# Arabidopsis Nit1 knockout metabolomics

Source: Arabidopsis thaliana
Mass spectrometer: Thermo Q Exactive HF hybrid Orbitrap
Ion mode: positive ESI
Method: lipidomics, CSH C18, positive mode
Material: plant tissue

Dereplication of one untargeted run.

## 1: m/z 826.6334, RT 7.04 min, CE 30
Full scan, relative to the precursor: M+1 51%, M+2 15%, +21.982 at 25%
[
  mz: 685.614, int: 100.0 <C45H81O4+ (loss of C2H8NO4P)>
  mz: 349.347, int: 4.9 <C24H45O+>
  mz: 337.275, int: 2.4
  mz: 306.279, int: 4.7 <C20H36NO+>
  mz: 263.237, int: 2.9
  mz: 137.133, int: 2.4
  mz: 135.117, int: 2.7
  mz: 123.117, int: 6.0 <C9H15+>
  mz: 121.102, int: 3.6
  mz: 111.117, int: 3.3
  mz: 109.101, int: 9.6 <C8H13+>
  mz: 107.086, int: 3.3
  mz: 97.101, int: 8.2 <C7H13+>
  mz: 95.086, int: 18.0 <C7H11+>
  mz: 93.070, int: 4.3 <C7H9+>
  mz: 83.086, int: 10.5 <C6H11+>
  mz: 81.070, int: 19.1 <C6H9+>
  mz: 79.054, int: 3.4
  mz: 71.086, int: 2.6
]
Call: [M+H]+ of PE 42:3, C47H88NO8P (rule-based lipid annotation). Only the total of carbons and double bonds is known.

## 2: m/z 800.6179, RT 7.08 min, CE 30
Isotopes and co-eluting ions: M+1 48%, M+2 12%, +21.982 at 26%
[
  mz: 659.598, int: 100.0 <C43H79O4+ (loss of C2H8NO4P)>
  mz: 306.279, int: 3.5
  mz: 263.237, int: 2.5
  mz: 137.133, int: 2.0
  mz: 123.117, int: 4.3 <C9H15+>
  mz: 111.117, int: 2.0
  mz: 109.101, int: 7.0 <C8H13+>
  mz: 97.101, int: 4.1 <C7H13+>
  mz: 95.086, int: 12.8 <C7H11+>
  mz: 93.070, int: 2.5
  mz: 85.101, int: 4.9 <C6H13+>
  mz: 83.086, int: 4.4 <C6H11+>
  mz: 81.070, int: 12.7 <C6H9+>
  mz: 79.054, int: 2.3
  mz: 71.086, int: 6.4 <C5H11+>
]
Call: PE 40:2, C45H86NO8P, [M+H]+; phosphatidylethanolamine by its class-specific fragments. Only the total of carbons and double bonds is known.

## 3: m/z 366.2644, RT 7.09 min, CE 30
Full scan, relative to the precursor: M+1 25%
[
  mz: 257.211, int: 2.1
  mz: 219.181, int: 3.2
  mz: 88.112, int: 100.0 <C5H14N+>
  mz: 88.076, int: 9.7 <C4H10NO+>
]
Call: Ion formula probably C21H36NO4+. (p = 0.74)

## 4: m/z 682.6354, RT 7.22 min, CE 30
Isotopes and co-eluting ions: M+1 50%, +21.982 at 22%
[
  mz: 682.636, int: 15.5 <C42H84NO5+ precursor>
  mz: 664.624, int: 100.0 <C42H82NO4+ (loss of H2O)>
  mz: 646.614, int: 18.7 <C42H80NO3+ (loss of 2 H2O)>
  mz: 628.603, int: 5.8 <C42H78NO2+ (loss of 3 H2O)>
  mz: 384.384, int: 5.6 <C24H50NO2+>
  mz: 316.284, int: 3.1
  mz: 298.274, int: 16.3 <C18H36NO2+>
  mz: 280.264, int: 39.6 <C18H34NO+>
  mz: 263.237, int: 8.0 <C18H31O+>
  mz: 262.253, int: 41.9 <C18H32N+>
  mz: 250.254, int: 4.2 <C17H32N+>
  mz: 245.227, int: 5.9 <C18H29+>
  mz: 135.117, int: 2.5
  mz: 133.101, int: 4.4 <C10H13+>
  mz: 121.101, int: 4.8 <C9H13+>
  mz: 119.086, int: 5.0 <C9H11+>
  mz: 109.101, int: 4.7 <C8H13+>
  mz: 107.086, int: 3.8
  mz: 105.070, int: 2.8
  mz: 97.101, int: 4.3 <C7H13+>
  mz: 95.086, int: 8.4 <C7H11+>
  mz: 93.070, int: 3.3
  mz: 91.054, int: 3.6
  mz: 90.055, int: 3.9
  mz: 83.086, int: 4.7 <C6H11+>
  mz: 81.070, int: 7.6 <C6H9+>
  mz: 79.054, int: 3.9
  mz: 72.045, int: 2.7
]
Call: C42H84NO5+; most likely C42H83NO5 as [M+H]+. No structure assigned. (p = 0.99)

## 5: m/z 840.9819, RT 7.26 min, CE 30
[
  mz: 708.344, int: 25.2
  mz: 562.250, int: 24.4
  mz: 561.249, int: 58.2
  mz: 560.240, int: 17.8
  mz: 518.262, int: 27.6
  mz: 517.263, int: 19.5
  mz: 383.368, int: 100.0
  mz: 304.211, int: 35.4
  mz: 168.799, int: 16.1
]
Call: Unknown.

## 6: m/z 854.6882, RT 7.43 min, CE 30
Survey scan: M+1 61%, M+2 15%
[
  mz: 397.383, int: 100.0 <C29H49+>
  mz: 287.274, int: 3.7 <C21H35+>
  mz: 257.226, int: 5.2 <C19H29+>
  mz: 243.211, int: 7.5 <C18H27+>
  mz: 215.180, int: 5.9 <C16H23+>
  mz: 203.179, int: 6.2 <C15H23+>
  mz: 189.164, int: 5.9 <C14H21+>
  mz: 175.148, int: 11.2 <C13H19+>
  mz: 163.148, int: 3.8 <C12H19+>
  mz: 161.133, int: 21.9 <C12H17+>
  mz: 149.133, int: 10.7 <C11H17+>
  mz: 147.117, int: 24.2 <C11H15+>
  mz: 135.117, int: 16.2 <C10H15+>
  mz: 133.101, int: 6.1
  mz: 123.117, int: 6.3
  mz: 121.101, int: 8.5 <C9H13+>
  mz: 119.086, int: 4.8
  mz: 111.117, int: 4.8 <C8H15+>
  mz: 109.101, int: 12.0 <C8H13+>
  mz: 107.086, int: 5.2 <C8H11+>
  mz: 105.070, int: 4.2
  mz: 97.101, int: 5.4
  mz: 95.086, int: 14.1
  mz: 93.070, int: 4.5
  mz: 85.101, int: 5.2
  mz: 83.086, int: 4.8
  mz: 81.070, int: 11.2
  mz: 71.086, int: 4.8
]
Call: C53H88O7, [M+NH4]+: *OCC1OC(OC2CCC3(C)C(=CCC4C3CCC3(C)C(C(C)CCC(CC)C(C)C)CCC43)C2)C(O)C(O)C1O with * = one 18:3 acyl chain or an isomer (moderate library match). Double-bond position and branching are not determined.

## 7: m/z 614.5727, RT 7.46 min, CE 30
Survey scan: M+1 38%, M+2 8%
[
  mz: 614.575, int: 4.9 <C37H76NO5+ precursor>
  mz: 579.535, int: 100.0 <C37H71O4+ (loss of H2O + NH3)>
  mz: 341.305, int: 40.2 <C21H41O3+>
  mz: 313.274, int: 35.7 <C19H37O3+>
  mz: 239.238, int: 3.2
  mz: 137.133, int: 3.2
  mz: 123.117, int: 5.2 <C9H15+>
  mz: 111.117, int: 3.7
  mz: 109.102, int: 11.2 <C8H13+>
  mz: 97.101, int: 5.5 <C7H13+>
  mz: 95.086, int: 15.6 <C7H11+>
  mz: 85.101, int: 12.0 <C6H13+>
  mz: 83.086, int: 6.3 <C6H11+>
  mz: 81.070, int: 11.5 <C6H9+>
  mz: 71.086, int: 16.1 <C5H11+>
]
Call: Head-group and chain ions give diacylglycerol: DG 16:0_18:0, C37H72O5, [M+NH4]+. Branching and the place of the chain on the backbone are not determined.

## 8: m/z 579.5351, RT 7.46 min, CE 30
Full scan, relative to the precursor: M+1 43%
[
  mz: 579.535, int: 100.0 <C37H71O4+ precursor>
  mz: 267.269, int: 4.4 <C18H35O+>
  mz: 239.237, int: 5.6 <C16H31O+>
  mz: 221.226, int: 0.5
  mz: 219.180, int: 0.5
  mz: 165.164, int: 1.1 <C12H21+>
  mz: 151.148, int: 0.7
  mz: 144.877, int: 0.9
  mz: 137.133, int: 3.3 <C10H17+>
  mz: 125.132, int: 1.2 <C9H17+>
  mz: 123.117, int: 7.3 <C9H15+>
  mz: 111.117, int: 4.2 <C8H15+>
  mz: 109.101, int: 13.7 <C8H13+>
  mz: 99.117, int: 1.5 <C7H15+>
  mz: 97.101, int: 9.4 <C7H13+>
  mz: 95.086, int: 24.5 <C7H11+>
  mz: 85.101, int: 20.3 <C6H13+>
  mz: 83.086, int: 13.5 <C6H11+>
  mz: 81.070, int: 15.7 <C6H9+>
  mz: 79.054, int: 0.7
  mz: 71.086, int: 25.3 <C5H11+>
]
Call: Ion formula C37H71O4+; adduct and structure open. (p = 1.00)
